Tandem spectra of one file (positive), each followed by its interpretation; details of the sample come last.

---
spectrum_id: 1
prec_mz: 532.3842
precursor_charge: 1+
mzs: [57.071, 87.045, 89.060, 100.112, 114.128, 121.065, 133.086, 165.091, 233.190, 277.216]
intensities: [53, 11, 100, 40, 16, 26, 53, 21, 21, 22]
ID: The ion is C28H54NO8+. (p = 1.00). tR 33.6 min.
Assigned peaks: 57.071 C4H9+; 87.045 C4H7O2+; 121.065 C8H9O+; 165.091 C10H13O2+; 233.190 C16H25O+; 277.216 C18H29O2+

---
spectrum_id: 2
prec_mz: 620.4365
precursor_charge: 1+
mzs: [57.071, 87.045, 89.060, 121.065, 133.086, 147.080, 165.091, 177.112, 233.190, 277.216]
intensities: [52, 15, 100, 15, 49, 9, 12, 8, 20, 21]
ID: Likely formula C32H58O10 ([M+NH4]+, ion C32H62NO10+). (p = 0.98). tR 33.7 min.
Assigned peaks: 57.071 C4H9+; 87.045 C4H7O2+; 89.060 C4H9O2+; 121.065 C8H9O+; 133.086 C6H13O3+; 147.080 C10H11O+; 165.091 C10H13O2+; 177.112 C8H17O4+; 233.190 C16H25O+; 277.216 C18H29O2+
Chance of each structure for C32H58O10 [M+NH4]+: Igepal CA, CC(C)(C)CC(C)(C)c1ccc(OCCOCCOCCOCCOCCOCCOCCOCCOCCO)cc1 (0.48); CCCCCCCCc1ccc(OCCOCCOCCOCCOCCOCCOCCOCCOCCO)cc1 (0.10); other (0.42)

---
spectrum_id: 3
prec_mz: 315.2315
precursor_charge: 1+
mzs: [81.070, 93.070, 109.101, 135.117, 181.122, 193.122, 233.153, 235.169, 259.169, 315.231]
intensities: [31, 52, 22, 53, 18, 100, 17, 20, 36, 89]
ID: Likely formula C21H30O2 ([M+H]+, ion C21H31O2+). (p = 0.95). tR 33.7 min.
Assigned peaks: 81.070 C6H9+; 93.070 C7H9+; 109.101 C8H13+; 135.117 C10H15+; 181.122 C11H17O2+; 193.122 C12H17O2+; 233.153 C15H21O2+; 235.169 C15H23O2+; 259.169 C17H23O2+; 315.231 C21H31O2+ precursor
Chance of each structure for C21H30O2 [M+H]+: delta9-Tetrahydrocannabinol, CCCCCc1cc(O)c2c(c1)OC(C)(C)C1CCC(C)=CC21 (0.21); Cannabidiol, C=C(C)C1CCC(C)=CC1c1c(O)cc(CCCCC)cc1O (0.19); Isotetrahydrocannabinol, C=C(C)C1CCC2(C)CC1c1c(O)cc(CCCCC)cc1O2 (0.04); C=C(C)C1CCC=C(C)C1c1c(O)cc(CCCCC)cc1O (0.04); CC=CC1CCC(C)=CC1c1c(O)cc(CCCCC)cc1O (0.04); other (0.48)

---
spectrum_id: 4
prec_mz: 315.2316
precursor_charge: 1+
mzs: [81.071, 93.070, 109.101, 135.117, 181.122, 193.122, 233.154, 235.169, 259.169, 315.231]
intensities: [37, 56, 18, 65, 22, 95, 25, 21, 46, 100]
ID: Likely formula C21H30O2 ([M+H]+, ion C21H31O2+). (p = 0.95). tR 33.4 min.
Assigned peaks: 81.071 C6H9+; 93.070 C7H9+; 109.101 C8H13+; 135.117 C10H15+; 181.122 C11H17O2+; 193.122 C12H17O2+; 233.154 C15H21O2+; 235.169 C15H23O2+; 259.169 C17H23O2+; 315.231 C21H31O2+ precursor
Chance of each structure for C21H30O2 [M+H]+: delta9-Tetrahydrocannabinol, CCCCCc1cc(O)c2c(c1)OC(C)(C)C1CCC(C)=CC21 (0.21); Cannabidiol, C=C(C)C1CCC(C)=CC1c1c(O)cc(CCCCC)cc1O (0.19); Isotetrahydrocannabinol, C=C(C)C1CCC2(C)CC1c1c(O)cc(CCCCC)cc1O2 (0.04); C=C(C)C1CCC=C(C)C1c1c(O)cc(CCCCC)cc1O (0.04); CC=CC1CCC(C)=CC1c1c(O)cc(CCCCC)cc1O (0.04); other (0.48)

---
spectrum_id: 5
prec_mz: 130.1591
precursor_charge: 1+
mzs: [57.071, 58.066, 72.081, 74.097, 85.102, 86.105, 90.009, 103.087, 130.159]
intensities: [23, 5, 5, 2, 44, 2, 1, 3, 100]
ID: The ion is C8H20N+. Likely class: Organonitrogen compounds. (p = 0.97). tR 33.6 min.
Assigned peaks: 57.071 C4H9+; 58.066 C3H8N+; 72.081 C4H10N+; 74.097 C4H12N+; 85.102 C6H13+; 130.159 C8H20N+ precursor

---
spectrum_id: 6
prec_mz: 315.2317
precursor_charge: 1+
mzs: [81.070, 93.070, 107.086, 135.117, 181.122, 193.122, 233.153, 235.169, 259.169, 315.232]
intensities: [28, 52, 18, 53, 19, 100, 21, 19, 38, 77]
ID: Likely formula C21H30O2 ([M+H]+, ion C21H31O2+). (p = 0.95). tR 33.3 min.
Assigned peaks: 81.070 C6H9+; 93.070 C7H9+; 107.086 C8H11+; 135.117 C10H15+; 181.122 C11H17O2+; 193.122 C12H17O2+; 233.153 C15H21O2+; 235.169 C15H23O2+; 259.169 C17H23O2+; 315.232 C21H31O2+ precursor
Chance of each structure for C21H30O2 [M+H]+: delta9-Tetrahydrocannabinol, CCCCCc1cc(O)c2c(c1)OC(C)(C)C1CCC(C)=CC21 (0.21); Cannabidiol, C=C(C)C1CCC(C)=CC1c1c(O)cc(CCCCC)cc1O (0.19); Isotetrahydrocannabinol, C=C(C)C1CCC2(C)CC1c1c(O)cc(CCCCC)cc1O2 (0.04); C=C(C)C1CCC=C(C)C1c1c(O)cc(CCCCC)cc1O (0.04); CC=CC1CCC(C)=CC1c1c(O)cc(CCCCC)cc1O (0.04); other (0.48)

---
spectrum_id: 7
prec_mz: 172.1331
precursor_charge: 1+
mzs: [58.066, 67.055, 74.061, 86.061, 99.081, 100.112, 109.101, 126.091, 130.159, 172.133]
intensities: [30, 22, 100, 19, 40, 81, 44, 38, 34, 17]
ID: The ion is C9H18NO2+. (p = 1.00). tR 33.6 min.
Assigned peaks: 67.055 C5H7+; 99.081 C6H11O+; 109.101 C8H13+; 172.133 C9H18NO2+ precursor

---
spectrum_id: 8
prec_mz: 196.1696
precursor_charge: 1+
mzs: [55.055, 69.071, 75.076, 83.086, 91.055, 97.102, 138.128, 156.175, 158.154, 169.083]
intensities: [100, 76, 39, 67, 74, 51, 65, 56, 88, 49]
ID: The ion is C12H22NO+. (p = 0.95). tR 33.7 min.
Assigned peaks: 55.055 C4H7+; 69.071 C5H9+; 83.086 C6H11+; 91.055 C7H7+; 97.102 C7H13+; 138.128 C9H16N+; 158.154 C9H20NO+
Chance of each structure for C12H23NO2 [M+H-H2O]+: CC(C)=CCCC(C)CNC(C)C(=O)O (0.08); CCCCCC=CCCCNCC(=O)O (0.04); other (0.88)

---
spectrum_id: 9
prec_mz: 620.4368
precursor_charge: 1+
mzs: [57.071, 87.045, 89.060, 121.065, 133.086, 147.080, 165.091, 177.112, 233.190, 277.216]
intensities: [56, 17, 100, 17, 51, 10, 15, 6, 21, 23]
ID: Likely formula C32H58O10 ([M+NH4]+, ion C32H62NO10+). (p = 0.98). tR 33.5 min.
Assigned peaks: 57.071 C4H9+; 87.045 C4H7O2+; 89.060 C4H9O2+; 121.065 C8H9O+; 133.086 C6H13O3+; 147.080 C10H11O+; 165.091 C10H13O2+; 177.112 C8H17O4+; 233.190 C16H25O+; 277.216 C18H29O2+
Chance of each structure for C32H58O10 [M+NH4]+: Igepal CA, CC(C)(C)CC(C)(C)c1ccc(OCCOCCOCCOCCOCCOCCOCCOCCOCCO)cc1 (0.48); CCCCCCCCc1ccc(OCCOCCOCCOCCOCCOCCOCCOCCOCCO)cc1 (0.10); other (0.42)

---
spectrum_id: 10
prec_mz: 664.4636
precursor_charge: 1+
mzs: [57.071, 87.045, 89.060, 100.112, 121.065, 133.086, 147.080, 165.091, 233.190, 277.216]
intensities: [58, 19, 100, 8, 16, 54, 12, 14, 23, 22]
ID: Likely formula C34H62O11 ([M+NH4]+, ion C34H66NO11+). (p = 0.98). tR 33.4 min.
Assigned peaks: 57.071 C4H9+; 87.045 C4H7O2+; 89.060 C4H9O2+; 121.065 C8H9O+; 133.086 C6H13O3+; 147.080 C10H11O+; 165.091 C10H13O2+; 233.190 C16H25O+; 277.216 C18H29O2+
Chance of each structure for C34H62O11 [M+NH4]+: Oxtoxynol-10, CC(C)(C)CC(C)(C)c1ccc(OCCOCCOCCOCCOCCOCCOCCOCCOCCOCCO)cc1 (0.48); CCCCCCCCc1ccc(OCCOCCOCCOCCOCCOCCOCCOCCOCCOCCO)cc1 (0.10); other (0.42)

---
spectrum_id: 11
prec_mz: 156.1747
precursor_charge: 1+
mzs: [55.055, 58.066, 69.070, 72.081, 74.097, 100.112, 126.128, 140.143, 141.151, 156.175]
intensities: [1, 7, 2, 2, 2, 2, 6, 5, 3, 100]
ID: The ion is C10H22N+. (p = 1.00). tR 33.5 min.
Assigned peaks: 55.055 C4H7+; 58.066 C3H8N+; 69.070 C5H9+; 72.081 C4H10N+; 74.097 C4H12N+; 100.112 C6H14N+; 126.128 C8H16N+; 140.143 C9H18N+; 156.175 C10H22N+ precursor
Chance of each structure for C10H22N [M]+: 1,1,4,4-tetramethylazepan-1-ium, CC1(C)CCC[N+](C)(C)CC1 (0.10); 1,1,2,2,3,3-hexamethylpyrrolidin-1-ium, CC1(C)CC[N+](C)(C)C1(C)C (0.04); other (0.86)

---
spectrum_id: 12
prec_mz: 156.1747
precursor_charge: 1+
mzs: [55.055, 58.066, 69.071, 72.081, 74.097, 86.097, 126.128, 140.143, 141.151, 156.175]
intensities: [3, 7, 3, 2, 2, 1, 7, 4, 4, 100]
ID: The ion is C10H22N+. (p = 1.00). tR 33.4 min.
Assigned peaks: 55.055 C4H7+; 58.066 C3H8N+; 69.071 C5H9+; 72.081 C4H10N+; 74.097 C4H12N+; 86.097 C5H12N+; 126.128 C8H16N+; 140.143 C9H18N+; 156.175 C10H22N+ precursor
Chance of each structure for C10H22N [M]+: 1,1,4,4-tetramethylazepan-1-ium, CC1(C)CCC[N+](C)(C)CC1 (0.10); 1,1,2,2,3,3-hexamethylpyrrolidin-1-ium, CC1(C)CC[N+](C)(C)C1(C)C (0.04); other (0.86)

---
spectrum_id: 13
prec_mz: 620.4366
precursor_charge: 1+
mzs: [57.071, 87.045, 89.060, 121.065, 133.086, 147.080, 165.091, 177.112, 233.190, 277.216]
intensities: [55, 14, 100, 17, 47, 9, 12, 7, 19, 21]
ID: Likely formula C32H58O10 ([M+NH4]+, ion C32H62NO10+). (p = 0.98). tR 33.4 min.
Assigned peaks: 57.071 C4H9+; 87.045 C4H7O2+; 89.060 C4H9O2+; 121.065 C8H9O+; 133.086 C6H13O3+; 147.080 C10H11O+; 165.091 C10H13O2+; 177.112 C8H17O4+; 233.190 C16H25O+; 277.216 C18H29O2+
Chance of each structure for C32H58O10 [M+NH4]+: Igepal CA, CC(C)(C)CC(C)(C)c1ccc(OCCOCCOCCOCCOCCOCCOCCOCCOCCO)cc1 (0.48); CCCCCCCCc1ccc(OCCOCCOCCOCCOCCOCCOCCOCCOCCO)cc1 (0.10); other (0.42)

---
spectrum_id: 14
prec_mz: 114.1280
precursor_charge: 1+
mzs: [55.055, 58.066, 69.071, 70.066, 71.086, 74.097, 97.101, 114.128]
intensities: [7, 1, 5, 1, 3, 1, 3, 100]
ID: Likely formula C7H15N ([M+H]+, ion C7H16N+). (p = 0.99). tR 33.5 min.
Assigned peaks: 55.055 C4H7+; 58.066 C3H8N+; 69.071 C5H9+; 70.066 C4H8N+; 71.086 C5H11+; 74.097 C4H12N+; 97.101 C7H13+; 114.128 C7H16N+ precursor
Chance of each structure for C7H15N [M+H]+: Azocane, C1CCCNCCC1 (0.10); 2,6-Dimethylpiperidine, CC1CCCC(C)N1 (0.04); hept-6-en-1-amine, C=CCCCCCN (0.03); N-ethenyl-3-methylbutan-1-amine, C=CNCCC(C)C (0.03); other (0.80)

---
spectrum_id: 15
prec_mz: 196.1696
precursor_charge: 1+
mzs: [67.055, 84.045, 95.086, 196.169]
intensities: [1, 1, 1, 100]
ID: The ion is C12H22NO+. (p = 1.00). tR 33.6 min.
Assigned peaks: 67.055 C5H7+; 84.045 C4H6NO+; 95.086 C7H11+; 196.169 C12H22NO+ precursor

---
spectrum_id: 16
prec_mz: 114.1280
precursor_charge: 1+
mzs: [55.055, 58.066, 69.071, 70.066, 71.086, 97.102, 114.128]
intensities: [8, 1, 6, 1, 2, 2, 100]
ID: The ion is C7H16N+. (p = 1.00). tR 33.6 min.
Assigned peaks: 55.055 C4H7+; 58.066 C3H8N+; 69.071 C5H9+; 70.066 C4H8N+; 71.086 C5H11+; 97.102 C7H13+; 114.128 C7H16N+ precursor

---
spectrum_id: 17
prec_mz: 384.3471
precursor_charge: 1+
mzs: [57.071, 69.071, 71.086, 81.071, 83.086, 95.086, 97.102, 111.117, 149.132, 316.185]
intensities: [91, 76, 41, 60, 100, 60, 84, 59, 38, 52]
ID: Likely formula C23H45NO3 ([M+H]+, ion C23H46NO3+). (p = 0.94). tR 33.7 min.
Assigned peaks: 57.071 C4H9+; 69.071 C5H9+; 71.086 C5H11+; 81.071 C6H9+; 83.086 C6H11+; 95.086 C7H11+; 97.102 C7H13+; 111.117 C8H15+; 149.132 C11H17+

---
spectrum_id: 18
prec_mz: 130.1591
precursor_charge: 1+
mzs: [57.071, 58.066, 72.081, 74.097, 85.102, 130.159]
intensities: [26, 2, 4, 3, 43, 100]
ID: The ion is C8H20N+. Likely class: Organonitrogen compounds. May be an in-source fragment. (p = 0.97). tR 33.4 min.
Assigned peaks: 57.071 C4H9+; 58.066 C3H8N+; 72.081 C4H10N+; 74.097 C4H12N+; 85.102 C6H13+; 130.159 C8H20N+ precursor

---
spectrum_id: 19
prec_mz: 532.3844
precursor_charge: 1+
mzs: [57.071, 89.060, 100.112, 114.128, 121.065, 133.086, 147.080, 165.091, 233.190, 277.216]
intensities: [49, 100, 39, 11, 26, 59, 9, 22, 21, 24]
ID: The ion is C28H54NO8+. Likely class: Benzene and substituted derivatives. (p = 1.00). tR 33.5 min.
Assigned peaks: 57.071 C4H9+; 121.065 C8H9O+; 147.080 C10H11O+; 165.091 C10H13O2+; 233.190 C16H25O+; 277.216 C18H29O2+

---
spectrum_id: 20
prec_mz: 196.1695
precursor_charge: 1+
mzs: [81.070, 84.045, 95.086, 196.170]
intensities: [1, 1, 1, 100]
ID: The ion is C12H22NO+. (p = 1.00). tR 33.4 min.
Assigned peaks: 81.070 C6H9+; 84.045 C4H6NO+; 95.086 C7H11+; 196.170 C12H22NO+ precursor

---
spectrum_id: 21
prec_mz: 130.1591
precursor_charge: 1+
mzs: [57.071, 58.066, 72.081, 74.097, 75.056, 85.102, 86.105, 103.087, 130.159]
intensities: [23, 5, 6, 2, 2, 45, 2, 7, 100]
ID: The ion is C8H20N+. Likely class: Organonitrogen compounds. (p = 0.97). tR 33.5 min.
Assigned peaks: 57.071 C4H9+; 58.066 C3H8N+; 72.081 C4H10N+; 74.097 C4H12N+; 85.102 C6H13+; 130.159 C8H20N+ precursor

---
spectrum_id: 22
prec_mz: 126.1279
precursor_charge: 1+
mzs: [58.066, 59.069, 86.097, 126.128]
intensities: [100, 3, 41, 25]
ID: The ion is C8H16N+. May be an in-source fragment. (p = 0.97). tR 33.7 min.
Assigned peaks: 58.066 C3H8N+; 86.097 C5H12N+; 126.128 C8H16N+ precursor

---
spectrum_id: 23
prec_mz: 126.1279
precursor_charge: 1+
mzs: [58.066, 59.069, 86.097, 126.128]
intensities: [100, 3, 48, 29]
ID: The ion is C8H16N+. May be an in-source fragment. (p = 0.97). tR 33.4 min.
Assigned peaks: 58.066 C3H8N+; 86.097 C5H12N+; 126.128 C8H16N+ precursor

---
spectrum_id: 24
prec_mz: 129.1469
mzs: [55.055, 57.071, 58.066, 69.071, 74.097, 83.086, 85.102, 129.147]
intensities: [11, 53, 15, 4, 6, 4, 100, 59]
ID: Unassigned. tR 33.7 min.

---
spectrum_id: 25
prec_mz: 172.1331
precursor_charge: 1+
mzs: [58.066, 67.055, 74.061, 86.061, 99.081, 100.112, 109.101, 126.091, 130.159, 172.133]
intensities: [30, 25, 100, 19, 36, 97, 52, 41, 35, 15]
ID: The ion is C9H18NO2+. (p = 1.00). tR 33.4 min.
Assigned peaks: 67.055 C5H7+; 99.081 C6H11O+; 109.101 C8H13+; 172.133 C9H18NO2+ precursor

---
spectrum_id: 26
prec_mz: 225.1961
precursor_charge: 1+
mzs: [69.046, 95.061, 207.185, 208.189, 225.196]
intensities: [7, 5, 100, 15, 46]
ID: Likely formula C13H24N2O ([M+H]+, ion C13H25N2O+). (p = 0.95). tR 33.5 min.
Assigned peaks: 69.046 C3H5N2+; 95.061 C5H7N2+; 207.185 C13H23N2+; 225.196 C13H25N2O+ precursor
Chance of each structure for C13H24N2O [M+H]+: 1-(1H-imidazol-2-yl)decan-1-ol, CCCCCCCCCC(O)c1ncc[nH]1 (0.36); 1-(1H-imidazol-2-yl)decan-2-ol, CCCCCCCCC(O)Cc1ncc[nH]1 (0.12); CCCCCCCCCC(O)c1cnc[nH]1 (in silico) (0.04); other (0.48)

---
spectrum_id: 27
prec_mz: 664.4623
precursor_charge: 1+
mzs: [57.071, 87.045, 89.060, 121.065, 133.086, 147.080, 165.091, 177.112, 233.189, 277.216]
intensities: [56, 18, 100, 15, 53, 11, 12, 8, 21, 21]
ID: Likely formula C34H62O11 ([M+NH4]+, ion C34H66NO11+). (p = 0.98). tR 33.6 min.
Assigned peaks: 57.071 C4H9+; 87.045 C4H7O2+; 89.060 C4H9O2+; 121.065 C8H9O+; 133.086 C6H13O3+; 147.080 C10H11O+; 165.091 C10H13O2+; 177.112 C8H17O4+; 233.189 C16H25O+; 277.216 C18H29O2+
Chance of each structure for C34H62O11 [M+NH4]+: Oxtoxynol-10, CC(C)(C)CC(C)(C)c1ccc(OCCOCCOCCOCCOCCOCCOCCOCCOCCOCCO)cc1 (0.48); CCCCCCCCc1ccc(OCCOCCOCCOCCOCCOCCOCCOCCOCCOCCO)cc1 (0.10); other (0.42)

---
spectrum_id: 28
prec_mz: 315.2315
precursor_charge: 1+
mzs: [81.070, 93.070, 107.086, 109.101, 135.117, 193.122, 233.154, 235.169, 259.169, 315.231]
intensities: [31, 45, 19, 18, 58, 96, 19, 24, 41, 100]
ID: Likely formula C21H30O2 ([M+H]+, ion C21H31O2+). (p = 0.95). tR 33.6 min.
Assigned peaks: 81.070 C6H9+; 93.070 C7H9+; 107.086 C8H11+; 109.101 C8H13+; 135.117 C10H15+; 193.122 C12H17O2+; 233.154 C15H21O2+; 235.169 C15H23O2+; 259.169 C17H23O2+; 315.231 C21H31O2+ precursor
Chance of each structure for C21H30O2 [M+H]+: delta9-Tetrahydrocannabinol, CCCCCc1cc(O)c2c(c1)OC(C)(C)C1CCC(C)=CC21 (0.21); Cannabidiol, C=C(C)C1CCC(C)=CC1c1c(O)cc(CCCCC)cc1O (0.19); Isotetrahydrocannabinol, C=C(C)C1CCC2(C)CC1c1c(O)cc(CCCCC)cc1O2 (0.04); C=C(C)C1CCC=C(C)C1c1c(O)cc(CCCCC)cc1O (0.04); CC=CC1CCC(C)=CC1c1c(O)cc(CCCCC)cc1O (0.04); other (0.48)

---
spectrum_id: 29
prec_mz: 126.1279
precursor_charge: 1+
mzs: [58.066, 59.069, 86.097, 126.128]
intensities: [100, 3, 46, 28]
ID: The ion is C8H16N+. May be an in-source fragment. (p = 0.97). tR 33.5 min.
Assigned peaks: 58.066 C3H8N+; 86.097 C5H12N+; 126.128 C8H16N+ precursor

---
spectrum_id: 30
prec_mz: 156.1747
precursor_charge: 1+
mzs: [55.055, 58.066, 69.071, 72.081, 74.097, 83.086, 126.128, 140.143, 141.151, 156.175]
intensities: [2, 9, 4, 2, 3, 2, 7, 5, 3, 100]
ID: The ion is C10H22N+. (p = 1.00). tR 33.7 min.
Assigned peaks: 55.055 C4H7+; 58.066 C3H8N+; 69.071 C5H9+; 72.081 C4H10N+; 74.097 C4H12N+; 83.086 C6H11+; 126.128 C8H16N+; 140.143 C9H18N+; 156.175 C10H22N+ precursor

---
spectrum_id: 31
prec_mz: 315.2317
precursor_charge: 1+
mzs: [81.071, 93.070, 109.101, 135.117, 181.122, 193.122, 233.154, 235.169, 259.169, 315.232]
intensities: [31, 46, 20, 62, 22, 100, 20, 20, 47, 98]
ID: Likely formula C21H30O2 ([M+H]+, ion C21H31O2+). (p = 0.95). tR 33.7 min.
Assigned peaks: 81.071 C6H9+; 93.070 C7H9+; 109.101 C8H13+; 135.117 C10H15+; 181.122 C11H17O2+; 193.122 C12H17O2+; 233.154 C15H21O2+; 235.169 C15H23O2+; 259.169 C17H23O2+; 315.232 C21H31O2+ precursor
Chance of each structure for C21H30O2 [M+H]+: delta9-Tetrahydrocannabinol, CCCCCc1cc(O)c2c(c1)OC(C)(C)C1CCC(C)=CC21 (0.21); Cannabidiol, C=C(C)C1CCC(C)=CC1c1c(O)cc(CCCCC)cc1O (0.19); Isotetrahydrocannabinol, C=C(C)C1CCC2(C)CC1c1c(O)cc(CCCCC)cc1O2 (0.04); C=C(C)C1CCC=C(C)C1c1c(O)cc(CCCCC)cc1O (0.04); CC=CC1CCC(C)=CC1c1c(O)cc(CCCCC)cc1O (0.04); other (0.48)

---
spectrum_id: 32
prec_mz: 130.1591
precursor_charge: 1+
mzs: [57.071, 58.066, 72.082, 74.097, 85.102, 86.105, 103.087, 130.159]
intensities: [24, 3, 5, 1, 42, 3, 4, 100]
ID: The ion is C8H20N+. Likely class: Organonitrogen compounds. (p = 0.97). tR 33.7 min.
Assigned peaks: 57.071 C4H9+; 58.066 C3H8N+; 72.082 C4H10N+; 85.102 C6H13+; 130.159 C8H20N+ precursor

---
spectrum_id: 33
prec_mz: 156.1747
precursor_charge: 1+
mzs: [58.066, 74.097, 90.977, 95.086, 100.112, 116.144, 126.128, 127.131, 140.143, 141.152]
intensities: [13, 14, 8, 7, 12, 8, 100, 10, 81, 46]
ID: The ion is C10H22N+. (p = 0.98). tR 33.6 min.
Assigned peaks: 58.066 C3H8N+; 74.097 C4H12N+; 100.112 C6H14N+; 116.144 C7H18N+; 126.128 C8H16N+; 140.143 C9H18N+

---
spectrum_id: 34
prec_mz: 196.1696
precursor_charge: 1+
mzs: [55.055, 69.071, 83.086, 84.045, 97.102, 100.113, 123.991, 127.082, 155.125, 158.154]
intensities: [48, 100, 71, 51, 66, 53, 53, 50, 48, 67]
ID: The ion is C12H22NO+. (p = 0.94). tR 33.6 min.
Assigned peaks: 55.055 C4H7+; 69.071 C5H9+; 83.086 C6H11+; 84.045 C4H6NO+; 97.102 C7H13+; 100.113 C6H14N+; 158.154 C9H20NO+
Chance of each structure: 11-isocyanatoundec-1-ene, C=CCCCCCCCCCN=C=O as [M+H]+ (0.24); N-(9-hydroxynonyl)prop-2-enamide, C=CC(=O)NCCCCCCCCCO as [M+H-H2O]+ (0.04); other (0.72)

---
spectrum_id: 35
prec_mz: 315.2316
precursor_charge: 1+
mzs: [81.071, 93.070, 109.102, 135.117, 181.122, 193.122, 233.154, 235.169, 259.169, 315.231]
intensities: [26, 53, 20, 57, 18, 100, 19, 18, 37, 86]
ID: Likely formula C21H30O2 ([M+H]+, ion C21H31O2+). (p = 0.95). tR 33.5 min.
Assigned peaks: 81.071 C6H9+; 93.070 C7H9+; 109.102 C8H13+; 135.117 C10H15+; 181.122 C11H17O2+; 193.122 C12H17O2+; 233.154 C15H21O2+; 235.169 C15H23O2+; 259.169 C17H23O2+; 315.231 C21H31O2+ precursor
Chance of each structure for C21H30O2 [M+H]+: delta9-Tetrahydrocannabinol, CCCCCc1cc(O)c2c(c1)OC(C)(C)C1CCC(C)=CC21 (0.21); Cannabidiol, C=C(C)C1CCC(C)=CC1c1c(O)cc(CCCCC)cc1O (0.19); Isotetrahydrocannabinol, C=C(C)C1CCC2(C)CC1c1c(O)cc(CCCCC)cc1O2 (0.04); C=C(C)C1CCC=C(C)C1c1c(O)cc(CCCCC)cc1O (0.04); CC=CC1CCC(C)=CC1c1c(O)cc(CCCCC)cc1O (0.04); other (0.48)

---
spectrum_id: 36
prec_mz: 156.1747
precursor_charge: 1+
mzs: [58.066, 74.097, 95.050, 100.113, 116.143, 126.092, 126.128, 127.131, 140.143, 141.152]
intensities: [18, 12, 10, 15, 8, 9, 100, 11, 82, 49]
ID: The ion is C10H22N+. (p = 1.00). tR 33.5 min.
Assigned peaks: 58.066 C3H8N+; 74.097 C4H12N+; 100.113 C6H14N+; 116.143 C7H18N+; 126.128 C8H16N+; 140.143 C9H18N+
Chance of each structure for C10H22N [M]+: 1,1,4,4-tetramethylazepan-1-ium, CC1(C)CCC[N+](C)(C)CC1 (0.09); 1,1,2,2,3,3-hexamethylpyrrolidin-1-ium, CC1(C)CC[N+](C)(C)C1(C)C (0.04); other (0.87)

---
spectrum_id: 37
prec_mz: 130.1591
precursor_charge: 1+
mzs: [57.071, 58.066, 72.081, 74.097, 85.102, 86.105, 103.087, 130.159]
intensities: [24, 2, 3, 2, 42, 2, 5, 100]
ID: The ion is C8H20N+. Likely class: Organonitrogen compounds. (p = 0.97). tR 33.5 min.
Assigned peaks: 57.071 C4H9+; 72.081 C4H10N+; 74.097 C4H12N+; 85.102 C6H13+; 130.159 C8H20N+ precursor

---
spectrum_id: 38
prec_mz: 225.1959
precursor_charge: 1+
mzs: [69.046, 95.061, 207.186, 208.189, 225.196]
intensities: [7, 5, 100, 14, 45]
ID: Likely formula C13H24N2O ([M+H]+, ion C13H25N2O+). (p = 0.95). tR 33.6 min.
Assigned peaks: 69.046 C3H5N2+; 95.061 C5H7N2+; 207.186 C13H23N2+; 225.196 C13H25N2O+ precursor
Chance of each structure for C13H24N2O [M+H]+: 1-(1H-imidazol-2-yl)decan-1-ol, CCCCCCCCCC(O)c1ncc[nH]1 (0.36); 1-(1H-imidazol-2-yl)decan-2-ol, CCCCCCCCC(O)Cc1ncc[nH]1 (0.12); CCCCCCCCCC(O)c1cnc[nH]1 (in silico) (0.04); other (0.48)

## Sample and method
Source given for the study: Water
Study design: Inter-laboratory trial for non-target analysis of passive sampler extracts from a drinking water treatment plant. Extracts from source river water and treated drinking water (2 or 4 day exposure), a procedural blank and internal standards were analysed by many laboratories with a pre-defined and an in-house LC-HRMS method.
Material: drinking water passive sampler extract
Method: in-house method, reversed-phase LC-HRMS
Keywords: Network
